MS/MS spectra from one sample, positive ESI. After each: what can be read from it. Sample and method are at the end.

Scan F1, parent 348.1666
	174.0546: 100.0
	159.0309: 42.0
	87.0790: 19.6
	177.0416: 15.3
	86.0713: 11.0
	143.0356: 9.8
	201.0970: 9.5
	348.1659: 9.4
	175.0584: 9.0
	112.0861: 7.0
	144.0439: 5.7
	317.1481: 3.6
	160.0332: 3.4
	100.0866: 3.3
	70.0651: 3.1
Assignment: Likely formula C16H21N5O4 ([M+H]+, ion C16H22N5O4+). Class: Carboxylic acids and derivatives. Estimated probability 0.99. Eluted at 231 s.
Peaks: 86.0713: C3H8N3+; 112.0861: C5H10N3+; 144.0439: C9H6NO+; 159.0309: C9H5NO2+•; 174.0546: C10H8NO2+ (loss of C6H14N4O2); 177.0416: C9H7NO3+•; 201.0970: C7H13N4O3+ (loss of C9H9NO); 348.1659: C16H22N5O4+ (precursor)

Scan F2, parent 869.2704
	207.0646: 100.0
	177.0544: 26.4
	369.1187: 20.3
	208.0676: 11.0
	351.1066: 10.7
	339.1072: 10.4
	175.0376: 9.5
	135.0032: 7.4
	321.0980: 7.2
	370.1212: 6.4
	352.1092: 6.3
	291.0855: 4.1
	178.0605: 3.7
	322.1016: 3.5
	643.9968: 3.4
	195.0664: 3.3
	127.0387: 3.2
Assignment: Composition C39H49O22+; not identified further. Estimated probability 0.94. Eluted at 241 s.
Peaks: 175.0376: C10H7O3+; 177.0544: C10H9O3+; 207.0646: C11H11O4+; 291.0855: C15H15O6+; 339.1072: C16H19O8+; 351.1066: C17H19O8+; 369.1187: C17H21O9+

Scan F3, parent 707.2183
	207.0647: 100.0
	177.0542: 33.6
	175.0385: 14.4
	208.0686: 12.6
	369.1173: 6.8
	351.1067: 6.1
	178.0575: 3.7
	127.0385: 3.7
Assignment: Composition C33H39O17+; not identified further. Class: Cinnamic acids and derivatives. Estimated probability 0.96. Eluted at 277 s.
Ranked candidates for C33H40O18 [M+H-H2O]+: 2-Feruloyl-1-sinapoylgentiobiose, COc1cc(C=CC(=O)OC2C(OC(=O)C=Cc3cc(OC)c(O)c(OC)c3)OC(COC3OC(CO)C(O)C(O)C3O)C(O)C2O)ccc1O 0.06; Arillanin A, COc1cc(C=CC(=O)OC2C(O)C(CO)OC2(CO)OC2OC(COC(=O)C=Cc3cc(OC)c(O)c(OC)c3)C(O)C(O)C2O)ccc1O 0.04; COc1cc(C=CC(=O)OC2C(O)C(CO)OC(OC3(CO)OC(COC(=O)C=Cc4cc(OC)c(O)c(OC)c4)C(O)C3O)C2O)ccc1O 0.03; other 0.87
Peaks: 175.0385: C10H7O3+; 177.0542: C10H9O3+; 207.0647: C11H11O4+; 351.1067: C17H19O8+; 369.1173: C17H21O9+

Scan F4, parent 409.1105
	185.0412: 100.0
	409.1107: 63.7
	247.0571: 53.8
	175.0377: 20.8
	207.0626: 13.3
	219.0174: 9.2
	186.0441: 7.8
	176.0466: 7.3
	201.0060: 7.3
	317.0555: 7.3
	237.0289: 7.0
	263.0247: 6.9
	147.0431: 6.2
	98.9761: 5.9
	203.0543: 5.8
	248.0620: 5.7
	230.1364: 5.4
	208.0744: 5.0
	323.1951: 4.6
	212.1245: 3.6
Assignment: Likely formula C17H22O10 ([M+Na]+, ion C17H22NaO10+). Class: Cinnamic acids and derivatives. Estimated probability 0.97. Eluted at 202 s.
Ranked candidates for C17H22O10 [M+Na]+: Sinapoylhexoside, COc1cc(C=CC(=O)OC2OC(CO)C(O)C(O)C2O)cc(OC)c1O 0.30; COc1cc(C=CC(=O)OC(C=O)C(O)C(O)C(O)CO)cc(OC)c1O 0.03; other 0.67
Peaks: 147.0431: C9H7O2+; 175.0377: C10H7O3+; 185.0412: C6H10NaO5+; 203.0543: C8H11O6+; 207.0626: C9H12NaO4+; 247.0571: C11H12NaO5+ (loss of C6H10O5); 409.1107: C17H22NaO10+ (precursor)

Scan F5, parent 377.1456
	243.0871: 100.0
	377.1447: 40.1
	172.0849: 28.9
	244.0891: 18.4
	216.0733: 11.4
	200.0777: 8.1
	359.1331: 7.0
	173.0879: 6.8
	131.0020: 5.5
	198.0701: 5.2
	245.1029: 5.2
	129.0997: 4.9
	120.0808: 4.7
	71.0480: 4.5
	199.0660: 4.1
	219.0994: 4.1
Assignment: Level 3: C17H20N4O6 | [M+H]+ | Riboflavin or isomer | Cc1cc2nc3c(=O)[nH]c(=O)nc-3n(CC(O)C(O)C(O)CO)c2cc1C. (Organoheterocyclic compounds / Pteridines and derivatives). Eluted at 207 s.
Peaks: 216.0733: C8H12N2O5+•; 243.0871: C12H11N4O2+ (loss of C5H10O4); 377.1447: C17H21N4O6+ (precursor)

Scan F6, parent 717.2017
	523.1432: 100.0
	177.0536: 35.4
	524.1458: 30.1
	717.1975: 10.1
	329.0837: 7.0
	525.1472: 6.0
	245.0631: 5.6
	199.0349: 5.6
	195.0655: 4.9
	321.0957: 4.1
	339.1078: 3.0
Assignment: 1,2-Diferuloylgentiobiose, COc1cc(C=CC(=O)OC2OC(COC3OC(CO)C(O)C(O)C3O)C(O)C(O)C2OC(=O)C=Cc2ccc(O)c(OC)c2)ccc1O or a close isomer (C32H38O17, [M+Na]+). Estimated probability 0.93. Eluted at 264 s.
Peaks: 177.0536: C10H9O3+; 195.0655: C10H11O4+; 245.0631: C8H14NaO7+; 321.0957: C16H17O7+; 329.0837: C12H18NaO9+; 717.1975: C32H38NaO17+ (precursor)

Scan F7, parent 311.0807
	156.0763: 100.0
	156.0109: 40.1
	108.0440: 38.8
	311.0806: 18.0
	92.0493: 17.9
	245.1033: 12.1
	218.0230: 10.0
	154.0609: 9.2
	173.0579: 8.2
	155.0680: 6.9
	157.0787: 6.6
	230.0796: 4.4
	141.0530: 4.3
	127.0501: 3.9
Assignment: Composition C12H15N4O4S+; not identified further. Class: Benzene and substituted derivatives. Estimated probability 1.00. Eluted at 270 s.
Peaks: 92.0493: C6H6N+; 108.0440: C6H6NO+; 154.0609: C6H8N3O2+ (loss of C6H7NO2S); 156.0109: C6H6NO2S+ (loss of C6H9N3O2); 156.0763: C6H10N3O2+ (loss of C6H5NO2S); 218.0230: C6H8N3O4S+ (loss of C6H7N); 245.1033: C12H13N4O2+ (loss of H2O2S); 311.0806: C12H15N4O4S+ (precursor)

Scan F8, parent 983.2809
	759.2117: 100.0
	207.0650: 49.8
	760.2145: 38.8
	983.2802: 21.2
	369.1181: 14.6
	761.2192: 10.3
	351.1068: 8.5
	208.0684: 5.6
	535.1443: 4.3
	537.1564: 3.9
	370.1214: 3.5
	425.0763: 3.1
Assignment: Likely formula C45H52O23 ([M+Na]+, ion C45H52NaO23+). Class: Cinnamic acids and derivatives. Estimated probability 0.96. Eluted at 274 s.
Ranked candidates for C45H52O23 [M+Na]+: COc1cc(C=CC(=O)OC2OC(COC3OC(CO)C(O)C(O)C3OC(=O)C=Cc3cc(OC)c(O)c(OC)c3)C(O)C(O)C2OC(=O)C=Cc2cc(OC)c(O)c(OC)c2)cc(OC)c1O 0.45; other 0.55
Peaks: 207.0650: C11H11O4+; 351.1068: C17H19O8+; 369.1181: C17H21O9+; 983.2802: C45H52NaO23+ (precursor)

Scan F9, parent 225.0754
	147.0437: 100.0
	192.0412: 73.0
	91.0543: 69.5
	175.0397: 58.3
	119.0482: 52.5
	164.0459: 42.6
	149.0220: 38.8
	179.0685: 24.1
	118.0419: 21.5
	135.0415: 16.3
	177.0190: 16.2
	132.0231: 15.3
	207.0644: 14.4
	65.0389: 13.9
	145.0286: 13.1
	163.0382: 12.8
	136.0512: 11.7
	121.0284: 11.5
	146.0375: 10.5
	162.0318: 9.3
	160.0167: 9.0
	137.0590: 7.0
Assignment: Tentative: Sinapic acid (C11H12O5, [M+H]+), O(C)c1cc(C=CC(=O)O)cc(OC)c1O, or a close isomer. (Cinnamic acids and derivatives). Eluted at 202 s.
Peaks: 65.0389: C5H5+ (loss of C6H8O5); 91.0543: C7H7+ (loss of C4H6O5); 118.0419: C8H6O+•; 119.0482: C8H7O+ (loss of C3H6O4); 121.0284: C7H5O2+ (loss of C4H8O3); 145.0286: C9H5O2+ (loss of C2H8O3); 147.0437: C9H7O2+ (loss of C2H6O3); 149.0220: C8H5O3+ (loss of C3H8O2); 163.0382: C9H7O3+ (loss of C2H6O2); 164.0459: C9H8O3+•; 192.0412: C10H8O4+•; 207.0644: C11H11O4+ (loss of H2O)

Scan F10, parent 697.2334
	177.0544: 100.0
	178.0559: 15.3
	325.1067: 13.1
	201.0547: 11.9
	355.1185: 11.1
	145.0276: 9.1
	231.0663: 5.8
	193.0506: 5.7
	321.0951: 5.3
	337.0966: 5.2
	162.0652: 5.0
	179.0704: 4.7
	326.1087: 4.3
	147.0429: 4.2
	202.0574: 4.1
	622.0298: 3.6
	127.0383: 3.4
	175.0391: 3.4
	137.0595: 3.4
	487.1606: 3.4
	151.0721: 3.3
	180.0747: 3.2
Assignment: Composition C32H41O17+; not identified further. Estimated probability 0.92. Eluted at 253 s.
Peaks: 145.0276: C9H5O2+; 147.0429: C9H7O2+; 177.0544: C10H9O3+; 179.0704: C10H11O3+; 201.0547: C12H9O3+; 321.0951: C16H17O7+; 325.1067: C19H17O5+; 337.0966: C9H21O13+

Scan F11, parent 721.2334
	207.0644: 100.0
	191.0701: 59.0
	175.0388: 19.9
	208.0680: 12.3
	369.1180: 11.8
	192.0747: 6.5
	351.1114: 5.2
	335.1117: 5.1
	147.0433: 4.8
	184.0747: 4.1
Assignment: Composition C34H41O17+; not identified further. Estimated probability 0.91. Eluted at 296 s.
Peaks: 147.0433: C9H7O2+; 175.0388: C10H7O3+; 191.0701: C11H11O3+; 207.0644: C11H11O4+; 335.1117: C17H19O7+; 351.1114: C10H23O13+; 369.1180: C17H21O9+

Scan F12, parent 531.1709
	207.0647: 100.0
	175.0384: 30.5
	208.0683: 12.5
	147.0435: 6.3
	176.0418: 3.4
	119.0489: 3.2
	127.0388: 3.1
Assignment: Composition C23H31O14+; not identified further. Class: Cinnamic acids and derivatives. Estimated probability 1.00. Eluted at 257 s.
Peaks: 147.0435: C9H7O2+; 175.0384: C10H7O3+; 207.0647: C11H11O4+

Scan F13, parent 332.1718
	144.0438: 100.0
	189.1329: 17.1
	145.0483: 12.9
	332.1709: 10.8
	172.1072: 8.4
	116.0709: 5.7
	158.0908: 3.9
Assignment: Likely formula C16H21N5O3 ([M+H]+, ion C16H22N5O3+). Estimated probability 0.95. Eluted at 197 s.
Ranked candidates for C16H21N5O3 [M+H]+: CN(CCCC(NC(=O)c1c[nH]c2ccccc12)C(=O)O)C(=N)N (in silico) 0.07; CN=C(N)NCCCC(NC(=O)c1c[nH]c2ccccc12)C(=O)O (in silico) 0.03; other 0.90
Peaks: 116.0709: C5H10NO2+; 144.0438: C9H6NO+ (loss of C7H16N4O2); 172.1072: C7H14N3O2+ (loss of C9H8N2O); 332.1709: C16H22N5O3+ (precursor)

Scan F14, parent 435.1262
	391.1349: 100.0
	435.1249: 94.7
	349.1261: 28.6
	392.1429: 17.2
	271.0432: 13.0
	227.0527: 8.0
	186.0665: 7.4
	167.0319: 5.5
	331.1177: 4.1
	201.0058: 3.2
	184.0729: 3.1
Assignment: Likely formula C19H24O10 ([M+Na]+, ion C19H24NaO10+). Estimated probability 0.96. Eluted at 275 s.
Ranked candidates for C19H24O10 [M+Na]+: C=CCc1ccc(OC2OC(COC(=O)CC(=O)O)C(O)C(O)C2O)c(OC)c1 0.45; other 0.55
Peaks: 167.0319: C6H8NaO4+; 227.0527: C8H12NaO6+; 271.0432: C11H11O8+ (loss of C8H13NaO2); 331.1177: C18H19O6+ (loss of CH5NaO4); 391.1349: C18H24NaO8+ (loss of CO2); 435.1249: C19H24NaO10+ (precursor)

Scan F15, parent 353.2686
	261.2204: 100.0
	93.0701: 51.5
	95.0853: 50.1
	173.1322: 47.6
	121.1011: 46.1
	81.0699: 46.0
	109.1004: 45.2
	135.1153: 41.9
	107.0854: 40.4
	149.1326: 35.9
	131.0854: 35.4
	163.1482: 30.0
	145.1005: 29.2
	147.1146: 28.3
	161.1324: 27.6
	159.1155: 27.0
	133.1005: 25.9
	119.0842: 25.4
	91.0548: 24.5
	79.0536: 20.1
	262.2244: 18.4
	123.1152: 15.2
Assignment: [M+H]+ of MG 18:3, C21H36O4. Estimated probability 0.92. Eluted at 410 s.
Peaks: 79.0536: C6H7+; 81.0699: C6H9+; 91.0548: C7H7+; 93.0701: C7H9+; 95.0853: C7H11+; 107.0854: C8H11+; 109.1004: C8H13+; 119.0842: C9H11+; 121.1011: C9H13+; 131.0854: C10H11+; 133.1005: C10H13+; 145.1005: C11H13+; 149.1326: C11H17+; 159.1155: C12H15+ (loss of C9H22O4); 161.1324: C12H17+ (loss of C9H20O4); 163.1482: C12H19+ (loss of C9H18O4); 173.1322: C13H17+ (loss of C8H20O4); 261.2204: C18H29O+ (loss of C3H8O3)

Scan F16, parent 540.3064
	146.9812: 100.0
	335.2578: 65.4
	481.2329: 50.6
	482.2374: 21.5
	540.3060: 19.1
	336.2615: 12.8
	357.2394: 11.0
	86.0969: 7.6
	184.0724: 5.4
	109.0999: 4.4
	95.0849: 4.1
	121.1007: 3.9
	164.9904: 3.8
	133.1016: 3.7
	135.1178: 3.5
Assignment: Likely formula C26H48NO7P ([M+Na]+, ion C26H48NNaO7P+). Class: Glycerophospholipids. Estimated probability 0.97. Eluted at 388 s.
Peaks: 86.0969: C5H12N+; 95.0849: C7H11+; 146.9812: C2H5NaO4P+; 335.2578: C21H35O3+; 481.2329: C23H39NaO7P+ (loss of C3H9N); 540.3060: C26H48NNaO7P+ (precursor)

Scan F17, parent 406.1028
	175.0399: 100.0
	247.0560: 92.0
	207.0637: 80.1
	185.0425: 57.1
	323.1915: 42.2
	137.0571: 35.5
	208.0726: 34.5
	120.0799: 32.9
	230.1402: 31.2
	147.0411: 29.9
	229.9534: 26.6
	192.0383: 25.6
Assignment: Formula only (level 4): C16H18F3N3O4S, [M+H]+. Eluted at 203 s.
Peaks: 120.0799: C8H10N+; 137.0571: C6H8F3+; 147.0411: C7H6F3+; 185.0425: C9H10FOS+; 192.0383: C6H5F3N3O+; 208.0726: C6H11FN3O4+ (loss of C10H8F2S); 230.1402: C14H18N2O+•

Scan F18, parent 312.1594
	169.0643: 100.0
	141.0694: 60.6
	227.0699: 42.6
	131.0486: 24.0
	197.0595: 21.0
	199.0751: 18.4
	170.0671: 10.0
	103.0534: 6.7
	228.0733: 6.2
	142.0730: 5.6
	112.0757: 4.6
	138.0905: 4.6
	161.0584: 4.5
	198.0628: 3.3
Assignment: Composition C19H22NO3+; not identified further. Estimated probability 1.00. Eluted at 398 s.
Peaks: 103.0534: C8H7+; 112.0757: C6H10NO+; 131.0486: C9H7O+ (loss of C10H15NO2); 138.0905: C8H12NO+ (loss of C11H10O2); 141.0694: C11H9+ (loss of C8H13NO3); 161.0584: C10H9O2+ (loss of C9H13NO); 169.0643: C12H9O+ (loss of C7H13NO2); 197.0595: C13H9O2+ (loss of C6H13NO); 199.0751: C13H11O2+ (loss of C6H11NO); 227.0699: C14H11O3+ (loss of C5H11N)

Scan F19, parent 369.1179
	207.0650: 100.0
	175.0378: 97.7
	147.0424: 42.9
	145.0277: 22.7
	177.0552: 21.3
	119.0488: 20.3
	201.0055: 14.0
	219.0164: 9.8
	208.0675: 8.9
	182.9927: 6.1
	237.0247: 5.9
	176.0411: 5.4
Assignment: Composition C17H21O9+; not identified further. Class: Cinnamic acids and derivatives. Estimated probability 1.00. Eluted at 271 s.
Peaks: 119.0488: C8H7O+; 145.0277: C9H5O2+; 175.0378: C10H7O3+ (loss of C7H14O6); 207.0650: C11H11O4+ (loss of C6H10O5)

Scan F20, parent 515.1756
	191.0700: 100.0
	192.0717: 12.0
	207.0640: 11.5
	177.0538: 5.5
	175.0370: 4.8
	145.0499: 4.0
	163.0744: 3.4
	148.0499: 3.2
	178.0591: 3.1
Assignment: Composition C23H31O13+; not identified further. Estimated probability 0.90. Eluted at 282 s.
Peaks: 145.0499: C6H9O4+; 177.0538: C10H9O3+; 191.0700: C11H11O3+; 207.0640: C11H11O4+

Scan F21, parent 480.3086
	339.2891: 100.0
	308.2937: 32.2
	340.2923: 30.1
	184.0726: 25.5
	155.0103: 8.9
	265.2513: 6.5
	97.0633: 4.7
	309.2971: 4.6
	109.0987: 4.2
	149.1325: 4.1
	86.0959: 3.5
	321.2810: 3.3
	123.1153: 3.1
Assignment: Composition C23H47NO7P+; not identified further. Class: Glycerophospholipids. Estimated probability 1.00. Eluted at 429 s.
Peaks: 149.1325: C11H17+; 155.0103: C3H8O5P+; 265.2513: C18H33O+; 308.2937: C20H38NO+ (loss of C3H9O6P); 339.2891: C21H39O3+ (loss of C2H8NO4P)

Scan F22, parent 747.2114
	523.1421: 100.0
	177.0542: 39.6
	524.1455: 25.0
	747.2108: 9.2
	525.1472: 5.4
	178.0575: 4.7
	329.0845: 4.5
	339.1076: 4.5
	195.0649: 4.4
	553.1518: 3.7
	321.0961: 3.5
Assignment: Likely formula C33H40O18 ([M+Na]+, ion C33H40NaO18+). Class: Cinnamic acids and derivatives. Estimated probability 0.99. Eluted at 261 s.
Ranked candidates for C33H40O18 [M+Na]+: 2-Feruloyl-1-sinapoylgentiobiose, COc1cc(C=CC(=O)OC2C(OC(=O)C=Cc3cc(OC)c(O)c(OC)c3)OC(COC3OC(CO)C(O)C(O)C3O)C(O)C2O)ccc1O 0.14; other 0.86
Peaks: 177.0542: C10H9O3+; 195.0649: C10H11O4+; 339.1076: C16H19O8+; 747.2108: C33H40NaO18+ (precursor)

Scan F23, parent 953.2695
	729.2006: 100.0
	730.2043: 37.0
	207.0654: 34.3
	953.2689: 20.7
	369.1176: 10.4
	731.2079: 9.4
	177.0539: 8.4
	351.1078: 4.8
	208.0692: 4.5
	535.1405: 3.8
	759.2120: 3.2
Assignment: Likely formula C44H50O22 ([M+Na]+, ion C44H50NaO22+). Class: Cinnamic acids and derivatives. Estimated probability 0.96. Eluted at 277 s.
Ranked candidates for C44H50O22 [M+Na]+: 2-Feruloyl-1,2'-disinapoylgentiobiose, COc1cc(C=CC(=O)OC2C(OC(=O)C=Cc3cc(OC)c(O)c(OC)c3)OC(COC3OC(CO)C(O)C(O)C3OC(=O)C=Cc3cc(OC)c(O)c(OC)c3)C(O)C2O)ccc1O 0.21; COc1cc(C=CC(=O)OC2C(OC(=O)C=Cc3cc(OC)c(O)c(OC)c3)OC(COC3OC(COC(=O)C=Cc4cc(OC)c(O)c(OC)c4)C(O)C(O)C3O)C(O)C2O)ccc1O (in silico) 0.05; COc1cc(C=CC(=O)OC2C(OCC3OC(OC(=O)C=Cc4cc(OC)c(O)c(OC)c4)C(OC(=O)C=Cc4cc(OC)c(O)c(OC)c4)C(O)C3O)OC(CO)C(O)C2O)ccc1O (in silico) 0.04; other 0.70
Peaks: 177.0539: C10H9O3+; 207.0654: C11H11O4+; 351.1078: C17H19O8+; 369.1176: C17H21O9+; 953.2689: C44H50NaO22+ (precursor)

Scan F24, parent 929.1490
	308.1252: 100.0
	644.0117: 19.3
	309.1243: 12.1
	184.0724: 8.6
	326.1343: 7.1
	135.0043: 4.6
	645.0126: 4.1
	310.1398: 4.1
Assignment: Unassigned. Eluted at 371 s.

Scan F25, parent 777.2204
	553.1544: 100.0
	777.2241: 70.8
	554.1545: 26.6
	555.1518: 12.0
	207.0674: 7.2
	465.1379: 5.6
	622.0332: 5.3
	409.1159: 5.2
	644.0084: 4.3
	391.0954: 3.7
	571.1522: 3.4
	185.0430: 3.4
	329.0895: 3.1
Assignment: No annotation. Eluted at 225 s.

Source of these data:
Source given for the study: food metagenome
Instrument: maXis
Study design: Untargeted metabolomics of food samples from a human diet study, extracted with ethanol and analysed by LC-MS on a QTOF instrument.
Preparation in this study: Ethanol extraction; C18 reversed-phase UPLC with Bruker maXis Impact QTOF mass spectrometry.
Method: C18 RP-UPLC, Bruker maXis Impact QTOF
Material: food
Extract: ethanol
Study: ONR - Human Diet - QTOF
